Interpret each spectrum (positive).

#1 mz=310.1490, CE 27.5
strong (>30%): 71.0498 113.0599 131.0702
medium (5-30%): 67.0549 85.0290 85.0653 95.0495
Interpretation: C12H24NO8+; most likely C12H20O8 as [M+NH4]+. No structure assigned. (p = 0.99).
Peaks:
131.0702 = C6H11O3+ (loss of C6H13NO5)
113.0599 = C6H9O2+ (loss of C6H15NO6)
95.0495 = C6H7O+
85.0653 = C5H9O+
85.0290 = C4H5O2+
71.0498 = C4H7O+
67.0549 = C5H7+

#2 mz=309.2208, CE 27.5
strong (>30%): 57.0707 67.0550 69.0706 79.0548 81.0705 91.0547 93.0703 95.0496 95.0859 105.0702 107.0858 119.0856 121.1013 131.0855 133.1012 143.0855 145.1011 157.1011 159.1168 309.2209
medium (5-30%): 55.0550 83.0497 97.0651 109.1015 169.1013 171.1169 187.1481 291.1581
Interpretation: Ion formula C22H29O+; adduct and structure open. (p = 0.97).
Peaks:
309.2209 = C22H29O+ precursor
187.1481 = C14H19+ (loss of C8H10O)
171.1169 = C13H15+ (loss of C9H14O)
169.1013 = C13H13+ (loss of C9H16O)
159.1168 = C12H15+ (loss of C10H14O)
157.1011 = C12H13+ (loss of C10H16O)
145.1011 = C11H13+ (loss of C11H16O)
143.0855 = C11H11+ (loss of C11H18O)
133.1012 = C10H13+ (loss of C12H16O)
131.0855 = C10H11+ (loss of C12H18O)
121.1013 = C9H13+ (loss of C13H16O)
119.0856 = C9H11+ (loss of C13H18O)
109.1015 = C8H13+
107.0858 = C8H11+
105.0702 = C8H9+
97.0651 = C6H9O+
95.0859 = C7H11+
95.0496 = C6H7O+
93.0703 = C7H9+
91.0547 = C7H7+
83.0497 = C5H7O+
81.0705 = C6H9+
79.0548 = C6H7+
69.0706 = C5H9+
67.0550 = C5H7+
57.0707 = C4H9+
55.0550 = C4H7+
Chance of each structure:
CC(C=CC=C(C)C=CC1C(C)=CC(O)CC1(C)C)=CC=CC=O as [M+H-H2O]+ (0.19)
CC(C=CC=C(C)C=CC=CC1=C(C)C=CCC1(C)C)=CC=O as [M+H]+ (0.11)
2,6,11,15-tetramethyloctadeca-2,4,6,8,10,12,14,16-octaenal, CC=CC(C)=CC=CC(C)=CC=CC=C(C)C=CC=C(C)C=O as [M+H]+ (0.04)
none of these (0.66)

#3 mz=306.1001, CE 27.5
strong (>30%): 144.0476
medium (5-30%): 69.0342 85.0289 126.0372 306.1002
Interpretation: C12H20NO6S+; most likely C12H19NO6S as [M+H]+. No structure assigned. (p = 0.96).
Peaks:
306.1002 = C12H20NO6S+ precursor
144.0476 = C6H10NOS+ (loss of C6H10O5)
126.0372 = C6H8NS+ (loss of C6H12O6)
85.0289 = C4H5O2+
69.0342 = C4H5O+
Chance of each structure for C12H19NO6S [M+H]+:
Cc1ncsc1CCOC1OC(CO)C(O)C(O)C1O (in silico) (0.21)
Cc1csc(CCOC2OC(CO)C(O)C(O)C2O)n1 (0.03)
none of these (0.76)

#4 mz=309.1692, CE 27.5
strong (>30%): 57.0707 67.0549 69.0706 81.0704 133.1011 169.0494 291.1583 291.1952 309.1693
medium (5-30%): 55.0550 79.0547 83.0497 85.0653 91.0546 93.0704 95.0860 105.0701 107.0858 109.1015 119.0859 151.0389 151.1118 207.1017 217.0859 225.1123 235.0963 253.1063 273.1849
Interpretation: Ion formula C17H25O5+; adduct and structure open. (p = 0.98).
Peaks:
309.1693 = C17H25O5+ precursor
291.1583 = C17H23O4+ (loss of H2O)
253.1063 = C13H17O5+ (loss of C4H8)
235.0963 = C13H15O4+ (loss of C4H10O)
225.1123 = C12H17O4+ (loss of C5H8O)
207.1017 = C12H15O3+ (loss of C5H10O2)
169.0494 = C8H9O4+ (loss of C9H16O)
151.1118 = C10H15O+ (loss of C7H10O4)
151.0389 = C8H7O3+ (loss of C9H18O2)
133.1011 = C10H13+ (loss of C7H12O5)
119.0859 = C9H11+ (loss of C8H14O5)
109.1015 = C8H13+
107.0858 = C8H11+
105.0701 = C8H9+
95.0860 = C7H11+
93.0704 = C7H9+
91.0546 = C7H7+
85.0653 = C5H9O+
83.0497 = C5H7O+
81.0704 = C6H9+
79.0547 = C6H7+
69.0706 = C5H9+
67.0549 = C5H7+
57.0707 = C4H9+
55.0550 = C4H7+

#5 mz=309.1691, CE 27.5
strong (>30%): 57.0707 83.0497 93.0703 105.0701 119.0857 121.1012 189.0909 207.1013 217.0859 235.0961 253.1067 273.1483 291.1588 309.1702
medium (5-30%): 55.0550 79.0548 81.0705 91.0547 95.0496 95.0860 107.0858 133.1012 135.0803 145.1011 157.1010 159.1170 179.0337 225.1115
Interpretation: Ion formula C17H25O5+; adduct and structure open. (p = 0.96).
Peaks:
309.1702 = C17H25O5+ precursor
291.1588 = C17H23O4+ (loss of H2O)
273.1483 = C17H21O3+ (loss of 2 H2O)
253.1067 = C13H17O5+ (loss of C4H8)
235.0961 = C13H15O4+ (loss of C4H10O)
225.1115 = C12H17O4+ (loss of C5H8O)
207.1013 = C12H15O3+ (loss of C5H10O2)
189.0909 = C12H13O2+ (loss of C5H12O3)
179.0337 = C9H7O4+ (loss of C8H18O)
159.1170 = C12H15+ (loss of C5H10O5)
157.1010 = C12H13+ (loss of C5H12O5)
145.1011 = C11H13+ (loss of C6H12O5)
135.0803 = C9H11O+ (loss of C8H14O4)
133.1012 = C10H13+ (loss of C7H12O5)
121.1012 = C9H13+ (loss of C8H12O5)
119.0857 = C9H11+ (loss of C8H14O5)
107.0858 = C8H11+
105.0701 = C8H9+
95.0860 = C7H11+
95.0496 = C6H7O+
93.0703 = C7H9+
91.0547 = C7H7+
83.0497 = C5H7O+
81.0705 = C6H9+
79.0548 = C6H7+
57.0707 = C4H9+
55.0550 = C4H7+

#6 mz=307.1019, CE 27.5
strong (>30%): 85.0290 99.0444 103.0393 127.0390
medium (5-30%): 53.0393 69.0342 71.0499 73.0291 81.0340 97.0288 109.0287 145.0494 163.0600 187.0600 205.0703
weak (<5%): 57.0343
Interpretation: Ion formula C12H19O9+; adduct and structure open. (p = 1.00).
Peaks:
205.0703 = C8H13O6+ (loss of C4H6O3)
187.0600 = C8H11O5+ (loss of C4H8O4)
163.0600 = C6H11O5+ (loss of C6H8O4)
145.0494 = C6H9O4+ (loss of C6H10O5)
127.0390 = C6H7O3+ (loss of C6H12O6)
109.0287 = C6H5O2+ (loss of C6H14O7)
103.0393 = C4H7O3+
99.0444 = C5H7O2+
97.0288 = C5H5O2+
85.0290 = C4H5O2+
81.0340 = C5H5O+
73.0291 = C3H5O2+
71.0499 = C4H7O+
69.0342 = C4H5O+
57.0343 = C3H5O+
53.0393 = C4H5+

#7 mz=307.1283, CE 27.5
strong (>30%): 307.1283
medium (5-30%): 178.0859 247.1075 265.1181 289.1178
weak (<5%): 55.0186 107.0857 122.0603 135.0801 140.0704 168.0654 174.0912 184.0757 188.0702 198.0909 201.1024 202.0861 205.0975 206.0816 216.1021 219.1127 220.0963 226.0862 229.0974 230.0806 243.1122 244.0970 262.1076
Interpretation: Ion formula C15H19N2O5+; adduct and structure open. (p = 0.98).
Peaks:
307.1283 = C15H19N2O5+ precursor
289.1178 = C15H17N2O4+ (loss of H2O)
265.1181 = C13H17N2O4+ (loss of C2H2O)
262.1076 = C14H16NO4+ (loss of CH3NO)
247.1075 = C13H15N2O3+ (loss of C2H4O2)
244.0970 = C14H14NO3+ (loss of CH5NO2)
243.1122 = C14H15N2O2+ (loss of CH2O2 + H2O)
230.0806 = C13H12NO3+ (loss of C2H7NO2)
229.0974 = C13H13N2O2+ (loss of C2H6O3)
226.0862 = C14H12NO2+ (loss of CH7NO3)
220.0963 = C12H14NO3+ (loss of C3H5NO2)
219.1127 = C12H15N2O2+ (loss of C3H4O3)
216.1021 = C13H14NO2+ (loss of C2H5NO3)
206.0816 = C11H12NO3+ (loss of C4H7NO2)
205.0975 = C11H13N2O2+ (loss of C4H6O3)
202.0861 = C12H12NO2+ (loss of C3H7NO3)
201.1024 = C12H13N2O+ (loss of C3H6O4)
198.0909 = C13H12NO+ (loss of C2H7NO4)
188.0702 = C11H10NO2+ (loss of C4H9NO3)
184.0757 = C12H10NO+ (loss of C3H9NO4)
178.0859 = C10H12NO2+ (loss of C5H7NO3)
174.0912 = C11H12NO+ (loss of C4H7NO4)
168.0654 = C8H10NO3+ (loss of C7H9NO2)
140.0704 = C7H10NO2+ (loss of C8H9NO3)
135.0801 = C9H11O+ (loss of C6H8N2O4)
122.0603 = C7H8NO+ (loss of C8H11NO4)
107.0857 = C8H11+
55.0186 = C3H3O+

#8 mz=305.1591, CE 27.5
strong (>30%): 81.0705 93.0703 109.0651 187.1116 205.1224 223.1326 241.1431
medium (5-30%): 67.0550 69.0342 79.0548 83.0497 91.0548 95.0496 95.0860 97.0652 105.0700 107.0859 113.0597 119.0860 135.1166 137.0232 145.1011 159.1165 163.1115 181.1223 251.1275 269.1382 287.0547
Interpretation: C14H25O7+; most likely C14H24O7 as [M+H]+. No structure assigned. (p = 0.93).
Peaks:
269.1382 = C14H21O5+ (loss of 2 H2O)
251.1275 = C14H19O4+ (loss of 3 H2O)
241.1431 = C13H21O4+ (loss of CH2O2 + H2O)
223.1326 = C13H19O3+ (loss of CH6O4)
205.1224 = C13H17O2+ (loss of CH8O5)
187.1116 = C13H15O+ (loss of CH10O6)
181.1223 = C11H17O2+ (loss of C3H8O5)
163.1115 = C11H15O+ (loss of C3H10O6)
159.1165 = C12H15+ (loss of C2H10O7)
145.1011 = C11H13+ (loss of C3H12O7)
137.0232 = C7H5O3+ (loss of C7H20O4)
135.1166 = C10H15+ (loss of C4H10O7)
119.0860 = C9H11+ (loss of C5H14O7)
113.0597 = C6H9O2+ (loss of C8H16O5)
109.0651 = C7H9O+ (loss of C7H16O6)
107.0859 = C8H11+ (loss of C6H14O7)
105.0700 = C8H9+
97.0652 = C6H9O+
95.0860 = C7H11+
95.0496 = C6H7O+
93.0703 = C7H9+
91.0548 = C7H7+
83.0497 = C5H7O+
81.0705 = C6H9+
79.0548 = C6H7+
69.0342 = C4H5O+
67.0550 = C5H7+

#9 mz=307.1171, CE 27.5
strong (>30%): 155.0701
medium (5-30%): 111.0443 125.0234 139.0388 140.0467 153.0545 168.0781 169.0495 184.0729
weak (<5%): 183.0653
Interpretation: C16H19O6+; most likely C16H18O6 as [M+H]+. No structure assigned. Class: Benzene and substituted derivatives. (p = 1.00).
Peaks:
183.0653 = C9H11O4+ (loss of C7H8O2)
169.0495 = C8H9O4+ (loss of C8H10O2)
155.0701 = C8H11O3+ (loss of C8H8O3)
153.0545 = C8H9O3+ (loss of C8H10O3)
140.0467 = C7H8O3+•
139.0388 = C7H7O3+ (loss of C9H12O3)
125.0234 = C6H5O3+ (loss of C10H14O3)
111.0443 = C6H7O2+ (loss of C10H12O4)

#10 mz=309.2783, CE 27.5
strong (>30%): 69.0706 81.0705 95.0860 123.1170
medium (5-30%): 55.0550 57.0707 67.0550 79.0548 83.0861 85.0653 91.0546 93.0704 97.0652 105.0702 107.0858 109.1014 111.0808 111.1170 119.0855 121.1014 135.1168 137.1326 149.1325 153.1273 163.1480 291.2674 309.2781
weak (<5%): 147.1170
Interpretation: Ion formula C20H37O2+; adduct and structure open. (p = 1.00).
Peaks:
309.2781 = C20H37O2+ precursor
291.2674 = C20H35O+ (loss of H2O)
163.1480 = C12H19+ (loss of C8H18O2)
153.1273 = C10H17O+ (loss of C10H20O)
149.1325 = C11H17+ (loss of C9H20O2)
147.1170 = C11H15+ (loss of C9H22O2)
137.1326 = C10H17+ (loss of C10H20O2)
135.1168 = C10H15+ (loss of C10H22O2)
123.1170 = C9H15+ (loss of C11H22O2)
121.1014 = C9H13+ (loss of C11H24O2)
119.0855 = C9H11+ (loss of C11H26O2)
111.1170 = C8H15+ (loss of C12H22O2)
111.0808 = C7H11O+ (loss of C13H26O)
109.1014 = C8H13+
107.0858 = C8H11+
105.0702 = C8H9+
97.0652 = C6H9O+
95.0860 = C7H11+
93.0704 = C7H9+
91.0546 = C7H7+
85.0653 = C5H9O+
83.0861 = C6H11+
81.0705 = C6H9+
79.0548 = C6H7+
69.0706 = C5H9+
67.0550 = C5H7+
57.0707 = C4H9+
55.0550 = C4H7+

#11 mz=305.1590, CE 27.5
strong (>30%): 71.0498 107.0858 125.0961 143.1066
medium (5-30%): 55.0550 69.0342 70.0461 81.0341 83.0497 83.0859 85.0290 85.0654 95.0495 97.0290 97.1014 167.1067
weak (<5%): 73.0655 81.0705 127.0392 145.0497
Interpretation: Ion formula C14H25O7+; adduct and structure open. (p = 1.00).
Peaks:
167.1067 = C10H15O2+ (loss of C4H10O5)
145.0497 = C6H9O4+ (loss of C8H16O3)
143.1066 = C8H15O2+ (loss of C6H10O5)
127.0392 = C6H7O3+ (loss of C8H18O4)
125.0961 = C8H13O+ (loss of C6H12O6)
107.0858 = C8H11+ (loss of C6H14O7)
97.1014 = C7H13+
97.0290 = C5H5O2+
95.0495 = C6H7O+
85.0654 = C5H9O+
85.0290 = C4H5O2+
83.0859 = C6H11+
83.0497 = C5H7O+
81.0705 = C6H9+
81.0341 = C5H5O+
73.0655 = C4H9O+
71.0498 = C4H7O+
69.0342 = C4H5O+
55.0550 = C4H7+

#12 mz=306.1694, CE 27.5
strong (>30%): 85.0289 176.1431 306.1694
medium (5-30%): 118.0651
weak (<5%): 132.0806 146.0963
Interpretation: Ion formula C17H24NO4+; adduct and structure open. (p = 0.99).
Peaks:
306.1694 = C17H24NO4+ precursor
176.1431 = C12H18N+ (loss of C5H6O4)
146.0963 = C10H12N+ (loss of C7H12O4)
132.0806 = C9H10N+ (loss of C8H14O4)
118.0651 = C8H8N+ (loss of C9H16O4)
85.0289 = C4H5O2+

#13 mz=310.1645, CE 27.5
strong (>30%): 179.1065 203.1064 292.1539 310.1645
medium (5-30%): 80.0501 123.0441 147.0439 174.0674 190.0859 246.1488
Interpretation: Ion formula C16H24NO5+; adduct and structure open. (p = 0.91).
Peaks:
310.1645 = C16H24NO5+ precursor
292.1539 = C16H22NO4+ (loss of H2O)
246.1488 = C15H20NO2+ (loss of CH2O2 + H2O)
203.1064 = C13H15O2+ (loss of C3H9NO3)
190.0859 = C11H12NO2+ (loss of C5H12O3)
179.1065 = C11H15O2+ (loss of C5H9NO3)
174.0674 = C11H10O2+•
147.0439 = C9H7O2+ (loss of C7H17NO3)
123.0441 = C7H7O2+ (loss of C9H17NO3)
80.0501 = C5H6N+

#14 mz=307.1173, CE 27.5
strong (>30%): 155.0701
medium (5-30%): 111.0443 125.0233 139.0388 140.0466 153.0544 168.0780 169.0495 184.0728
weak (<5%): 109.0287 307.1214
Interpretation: C16H19O6+; most likely C16H18O6 as [M+H]+. No structure assigned. Class: Benzene and substituted derivatives. (p = 1.00).
Peaks:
307.1214 = C16H19O6+ precursor
169.0495 = C8H9O4+ (loss of C8H10O2)
155.0701 = C8H11O3+ (loss of C8H8O3)
153.0544 = C8H9O3+ (loss of C8H10O3)
140.0466 = C7H8O3+•
139.0388 = C7H7O3+ (loss of C9H12O3)
125.0233 = C6H5O3+ (loss of C10H14O3)
111.0443 = C6H7O2+ (loss of C10H12O4)
109.0287 = C6H5O2+ (loss of C10H14O4)

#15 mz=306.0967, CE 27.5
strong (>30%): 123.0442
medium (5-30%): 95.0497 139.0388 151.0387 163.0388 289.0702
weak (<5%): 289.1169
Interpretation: C15H16NO6+; most likely C15H12O6 as [M+NH4]+. No structure assigned. (p = 0.72).
Peaks:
289.0702 = C15H13O6+ (loss of NH3)
163.0388 = C9H7O3+ (loss of C6H9NO3)
151.0387 = C8H7O3+ (loss of C7H9NO3)
139.0388 = C7H7O3+ (loss of C8H9NO3)
123.0442 = C7H7O2+ (loss of C8H9NO4)
95.0497 = C6H7O+

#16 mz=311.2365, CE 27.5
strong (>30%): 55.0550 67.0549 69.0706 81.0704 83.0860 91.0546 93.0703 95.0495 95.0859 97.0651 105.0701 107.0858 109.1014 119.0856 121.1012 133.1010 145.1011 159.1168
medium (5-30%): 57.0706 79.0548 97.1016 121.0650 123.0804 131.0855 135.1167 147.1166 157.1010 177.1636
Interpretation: Ion formula C22H31O+; adduct and structure open. (p = 0.99).
Peaks:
177.1636 = C13H21+ (loss of C9H10O)
159.1168 = C12H15+ (loss of C10H16O)
157.1010 = C12H13+ (loss of C10H18O)
147.1166 = C11H15+ (loss of C11H16O)
145.1011 = C11H13+ (loss of C11H18O)
135.1167 = C10H15+ (loss of C12H16O)
133.1010 = C10H13+ (loss of C12H18O)
131.0855 = C10H11+ (loss of C12H20O)
123.0804 = C8H11O+ (loss of C14H20)
121.1012 = C9H13+ (loss of C13H18O)
121.0650 = C8H9O+ (loss of C14H22)
119.0856 = C9H11+ (loss of C13H20O)
109.1014 = C8H13+
107.0858 = C8H11+
105.0701 = C8H9+
97.1016 = C7H13+
97.0651 = C6H9O+
95.0859 = C7H11+
95.0495 = C6H7O+
93.0703 = C7H9+
91.0546 = C7H7+
83.0860 = C6H11+
81.0704 = C6H9+
79.0548 = C6H7+
69.0706 = C5H9+
67.0549 = C5H7+
57.0706 = C4H9+
55.0550 = C4H7+
Chance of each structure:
Desogestrel, C#CC1(O)CCC2C3CCC4=CCCCC4C3C(=C)CC21CC as [M+H]+ (0.07)
CC(C=CC=C(C)C1=CC2=C(C)CCCC2(C)CCC1)=CC=O as [M+H]+ (0.07)
CC(C=CC=C(C)C1=CC2=C(CCC1)CCCC2(C)C)=CC=O as [M+H]+ (0.06)
CC12Cc3cocc3CC1CCC1C2CCC2(C)C1CCC2(C)O as [M+H-H2O]+ (0.04)
none of these (0.76)

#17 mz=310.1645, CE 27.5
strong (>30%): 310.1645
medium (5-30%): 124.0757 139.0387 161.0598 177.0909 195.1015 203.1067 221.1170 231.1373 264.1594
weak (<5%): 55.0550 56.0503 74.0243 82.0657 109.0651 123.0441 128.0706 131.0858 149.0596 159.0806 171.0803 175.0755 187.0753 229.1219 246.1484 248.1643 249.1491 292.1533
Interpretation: Ion formula C16H24NO5+; adduct and structure open. (p = 0.98).
Peaks:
310.1645 = C16H24NO5+ precursor
264.1594 = C15H22NO3+ (loss of CH2O2)
249.1491 = C15H21O3+ (loss of CH3NO2)
248.1643 = C15H22NO2+ (loss of CH2O3)
246.1484 = C15H20NO2+ (loss of CH2O2 + H2O)
231.1373 = C15H19O2+ (loss of CH5NO3)
229.1219 = C15H17O2+ (loss of CH7NO3)
221.1170 = C13H17O3+ (loss of C3H7NO2)
203.1067 = C13H15O2+ (loss of C3H9NO3)
195.1015 = C11H15O3+ (loss of C5H9NO2)
177.0909 = C11H13O2+ (loss of C5H11NO3)
175.0755 = C11H11O2+ (loss of C5H13NO3)
161.0598 = C10H9O2+ (loss of C6H15NO3)
159.0806 = C11H11O+ (loss of C5H13NO4)
149.0596 = C9H9O2+ (loss of C7H15NO3)
139.0387 = C7H7O3+ (loss of C9H17NO2)
131.0858 = C10H11+ (loss of C6H13NO5)
128.0706 = C6H10NO2+ (loss of C10H14O3)
124.0757 = C7H10NO+ (loss of C9H14O4)
123.0441 = C7H7O2+ (loss of C9H17NO3)
109.0651 = C7H9O+
82.0657 = C5H8N+
74.0243 = C2H4NO2+
56.0503 = C3H6N+
55.0550 = C4H7+

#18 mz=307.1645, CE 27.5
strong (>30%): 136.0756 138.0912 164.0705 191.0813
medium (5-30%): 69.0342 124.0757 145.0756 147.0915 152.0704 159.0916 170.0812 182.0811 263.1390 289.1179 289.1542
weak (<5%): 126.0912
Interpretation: Tentative composition C16H23N2O4+. (p = 0.79).
Peaks:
289.1542 = C16H21N2O3+ (loss of H2O)
263.1390 = C14H19N2O3+ (loss of C2H4O)
191.0813 = C10H11N2O2+ (loss of C6H12O2)
182.0811 = C9H12NO3+ (loss of C7H11NO)
170.0812 = C8H12NO3+ (loss of C8H11NO)
164.0705 = C9H10NO2+ (loss of C7H13NO2)
159.0916 = C10H11N2+ (loss of C6H12O4)
152.0704 = C8H10NO2+ (loss of C8H13NO2)
147.0915 = C9H11N2+ (loss of C7H12O4)
145.0756 = C9H9N2+ (loss of C7H14O4)
138.0912 = C8H12NO+ (loss of C8H11NO3)
136.0756 = C8H10NO+ (loss of C8H13NO3)
126.0912 = C7H12NO+ (loss of C9H11NO3)
124.0757 = C7H10NO+ (loss of C9H13NO3)
69.0342 = C4H5O+

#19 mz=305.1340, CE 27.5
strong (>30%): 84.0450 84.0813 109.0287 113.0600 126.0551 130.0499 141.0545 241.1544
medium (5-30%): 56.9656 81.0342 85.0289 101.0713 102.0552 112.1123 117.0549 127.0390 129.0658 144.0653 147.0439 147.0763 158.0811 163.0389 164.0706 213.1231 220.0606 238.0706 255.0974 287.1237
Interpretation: C12H21N2O7+; most likely C12H20N2O7 as [M+H]+. No structure assigned. (p = 0.98).
Peaks:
287.1237 = C12H19N2O6+ (loss of H2O)
255.0974 = C11H15N2O5+ (loss of CH6O2)
238.0706 = C11H12NO5+ (loss of CH9NO2)
220.0606 = C11H10NO4+ (loss of CH11NO3)
213.1231 = C10H17N2O3+ (loss of C2H4O4)
164.0706 = C9H10NO2+ (loss of C3H11NO5)
163.0389 = C9H7O3+ (loss of C3H14N2O4)
158.0811 = C7H12NO3+ (loss of C5H9NO4)
147.0763 = C5H11N2O3+ (loss of C7H10O4)
147.0439 = C9H7O2+ (loss of C3H14N2O5)
144.0653 = C6H10NO3+ (loss of C6H11NO4)
141.0545 = C7H9O3+ (loss of C5H12N2O4)
130.0499 = C5H8NO3+ (loss of C7H13NO4)
129.0658 = C5H9N2O2+ (loss of C7H12O5)
127.0390 = C6H7O3+ (loss of C6H14N2O4)
126.0551 = C6H8NO2+ (loss of C6H13NO5)
117.0549 = C5H9O3+ (loss of C7H12N2O4)
113.0600 = C6H9O2+ (loss of C6H12N2O5)
112.1123 = C7H14N+ (loss of C5H7NO7)
109.0287 = C6H5O2+ (loss of C6H16N2O5)
102.0552 = C4H8NO2+
101.0713 = C4H9N2O+
85.0289 = C4H5O2+
84.0813 = C5H10N+
84.0450 = C4H6NO+
81.0342 = C5H5O+
Chance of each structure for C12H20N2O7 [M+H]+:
COC(=O)CC(C)(O)CC(=O)NC(CCC(N)=O)C(=O)O (in silico) (0.19)
none of these (0.81)

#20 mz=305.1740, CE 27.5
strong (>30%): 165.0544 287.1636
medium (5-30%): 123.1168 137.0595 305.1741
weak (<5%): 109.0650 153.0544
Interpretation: Level 3: related to the [M+H]+ ion of LL-Z1272.Episilon, CC(=CCc1c(O)cc(C)c(C=O)c1O)CCC1(C)C(C)CCC(=O)C1C, with -C5H8 (-68.0626 Da). So [M+H]+ of C18H24O4. The formula is firmer than the structure.
Peaks:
305.1741 = C18H25O4+ precursor
287.1636 = C18H23O3+ (loss of H2O)
165.0544 = C9H9O3+ (loss of C9H16O)
153.0544 = C8H9O3+ (loss of C10H16O)
137.0595 = C8H9O2+ (loss of C10H16O2)
123.1168 = C9H15+ (loss of C9H10O4)

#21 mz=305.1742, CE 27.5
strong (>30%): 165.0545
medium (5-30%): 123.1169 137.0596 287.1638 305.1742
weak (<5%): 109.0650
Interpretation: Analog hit: LL-Z1272.Episilon | CC(=CCc1c(O)cc(C)c(C=O)c1O)CCC1(C)C(C)CCC(=O)C1C | [M+H]+ | delta -68.0626 | -C5H8. Formula C18H24O4, [M+H]+. The link is tentative.
Peaks:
305.1742 = C18H25O4+ precursor
287.1638 = C18H23O3+ (loss of H2O)
165.0545 = C9H9O3+ (loss of C9H16O)
137.0596 = C8H9O2+ (loss of C10H16O2)
123.1169 = C9H15+ (loss of C9H10O4)

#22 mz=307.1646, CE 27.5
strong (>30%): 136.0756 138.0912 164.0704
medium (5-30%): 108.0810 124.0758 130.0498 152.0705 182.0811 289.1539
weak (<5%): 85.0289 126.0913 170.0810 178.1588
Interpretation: Ion formula C16H23N2O4+; adduct and structure open. (p = 0.99).
Peaks:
289.1539 = C16H21N2O3+ (loss of H2O)
182.0811 = C9H12NO3+ (loss of C7H11NO)
178.1588 = C12H20N+ (loss of C4H3NO4)
170.0810 = C8H12NO3+ (loss of C8H11NO)
164.0704 = C9H10NO2+ (loss of C7H13NO2)
152.0705 = C8H10NO2+ (loss of C8H13NO2)
138.0912 = C8H12NO+ (loss of C8H11NO3)
136.0756 = C8H10NO+ (loss of C8H13NO3)
130.0498 = C5H8NO3+ (loss of C11H15NO)
126.0913 = C7H12NO+ (loss of C9H11NO3)
124.0758 = C7H10NO+ (loss of C9H13NO3)
108.0810 = C7H10N+ (loss of C9H13NO4)
85.0289 = C4H5O2+

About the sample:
Organism listed for the study: Hypericum longistylum
Acquired on: Q Exactive
Project: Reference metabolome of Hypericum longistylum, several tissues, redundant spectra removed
